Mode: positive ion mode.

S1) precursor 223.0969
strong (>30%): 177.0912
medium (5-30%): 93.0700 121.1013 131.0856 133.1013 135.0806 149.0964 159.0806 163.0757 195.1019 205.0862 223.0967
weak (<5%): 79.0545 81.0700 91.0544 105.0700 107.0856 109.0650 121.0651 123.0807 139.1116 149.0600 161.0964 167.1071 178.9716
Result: C12H15O4+; most likely C12H14O4 as [M+H]+. No structure assigned. Estimated probability 0.86. RT 31 s.
Peak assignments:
223.0967 C12H15O4+ (precursor)
205.0862 C12H13O3+ loss of H2O
195.1019 C11H15O3+ loss of CO
177.0912 C11H13O2+ loss of CH2O2
163.0757 C10H11O2+ loss of C2H4O2
159.0806 C11H11O+ loss of CH2O2 + H2O
149.0964 C10H13O+ loss of C2H2O3
135.0806 C9H11O+ loss of C3H4O3
133.1013 C10H13+ loss of C2H2O4
131.0856 C10H11+ loss of C2H4O4
121.1013 C9H13+
121.0651 C8H9O+
105.0700 C8H9+
93.0700 C7H9+

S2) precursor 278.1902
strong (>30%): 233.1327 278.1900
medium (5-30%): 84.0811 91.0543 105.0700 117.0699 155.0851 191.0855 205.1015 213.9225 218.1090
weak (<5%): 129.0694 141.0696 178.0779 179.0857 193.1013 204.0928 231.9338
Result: C20H23N, seen as [M+H]+. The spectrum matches Amitriptyline, CN(C)CCC=C1c2ccccc2CCc2ccccc21 (MSI level 2). Belongs to Dibenzocycloheptenes. RT 285 s.
Peak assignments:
278.1900 C20H24N+ (precursor)
233.1327 C18H17+ loss of C2H7N
218.1090 C17H14+•
205.1015 C16H13+ (*C=C1c2ccccc2CCc2ccccc21)
193.1013 C15H13+ loss of C5H11N
191.0855 C15H11+ loss of C5H13N
179.0857 C14H11+ loss of C6H13N
155.0851 C12H11+
141.0696 C11H9+
129.0694 C10H9+
117.0699 C9H9+
105.0700 C8H9+
91.0543 C7H7+ benzyl/tropylium
84.0811 C5H10N+

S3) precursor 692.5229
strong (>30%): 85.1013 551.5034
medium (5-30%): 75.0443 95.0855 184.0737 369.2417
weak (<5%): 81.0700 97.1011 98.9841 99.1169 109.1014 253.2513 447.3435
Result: Composition C37H75NO8P+; not identified further. Likely class: Glycerophospholipids. Estimated probability 1.00. RT 356 s.
Peak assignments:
551.5034 C35H67O4+
184.0737 C5H15NO4P+
97.1011 C7H13+
95.0855 C7H11+
85.1013 C6H13+
81.0700 C6H9+
75.0443 C3H7O2+

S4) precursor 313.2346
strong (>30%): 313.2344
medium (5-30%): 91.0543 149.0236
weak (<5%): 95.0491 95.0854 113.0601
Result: C16H34NaO4+; most likely C16H34O4 as [M+Na]+. No structure assigned. Likely class: Organooxygen compounds. This ion alone may not settle the call. Estimated probability 0.90. RT 358 s.
Peak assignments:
313.2344 C16H34NaO4+ (precursor)
91.0543 C7H7+

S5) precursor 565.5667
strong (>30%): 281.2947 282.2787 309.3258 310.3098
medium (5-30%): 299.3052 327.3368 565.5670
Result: C36H73N2O2+; most likely C36H72N2O2 as [M+H]+. No structure assigned. Likely class: Fatty Acyls. Estimated probability 0.99. RT 361 s.
Chance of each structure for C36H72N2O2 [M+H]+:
N-[2-(hexadecanoylamino)ethyl]octadecanamide, CCCCCCCCCCCCCCCCCC(=O)NCCNC(=O)CCCCCCCCCCCCCCC 57%
other 43%
Peak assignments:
565.5670 C36H73N2O2+ (precursor)
327.3368 C20H43N2O+
310.3098 C20H40NO+
309.3258 C20H41N2+
299.3052 C18H39N2O+
282.2787 C18H36NO+
281.2947 C18H37N2+

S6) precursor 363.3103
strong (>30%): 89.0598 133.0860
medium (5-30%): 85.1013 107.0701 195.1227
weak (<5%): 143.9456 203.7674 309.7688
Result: C20H43O5+; most likely C20H42O5 as [M+H]+. No structure assigned. Likely class: Organooxygen compounds. Estimated probability 0.96. RT 376 s.
Chance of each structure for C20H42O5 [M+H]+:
3,6,9,12-Tetraoxatetracosan-1-ol, CCCCCCCCCCCCOCCOCCOCCOCCO 30%
2-[2-[2-(2-dodecan-2-yloxyethoxy)ethoxy]ethoxy]ethanol, CCCCCCCCCCC(C)OCCOCCOCCOCCO 8%
other 62%
Peak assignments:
195.1227 C8H19O5+
107.0701 C4H11O3+
85.1013 C6H13+

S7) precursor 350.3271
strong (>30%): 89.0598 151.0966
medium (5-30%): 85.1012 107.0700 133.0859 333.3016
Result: C19H44NO4+; most likely C19H40O4 as [M+NH4]+. No structure assigned. Likely class: Organooxygen compounds. Estimated probability 0.93. RT 378 s.
Chance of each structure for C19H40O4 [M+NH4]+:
2-[2-(2-tridecoxyethoxy)ethoxy]ethanol, CCCCCCCCCCCCCOCCOCCOCCO 50%
2-[2-(2-tridecan-2-yloxyethoxy)ethoxy]ethanol, CCCCCCCCCCCC(C)OCCOCCOCCO 9%
other 41%
Peak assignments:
333.3016 C19H41O4+ loss of NH3
151.0966 C6H15O4+
107.0700 C4H11O3+
85.1012 C6H13+

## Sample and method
MS platform: Q Exactive
Run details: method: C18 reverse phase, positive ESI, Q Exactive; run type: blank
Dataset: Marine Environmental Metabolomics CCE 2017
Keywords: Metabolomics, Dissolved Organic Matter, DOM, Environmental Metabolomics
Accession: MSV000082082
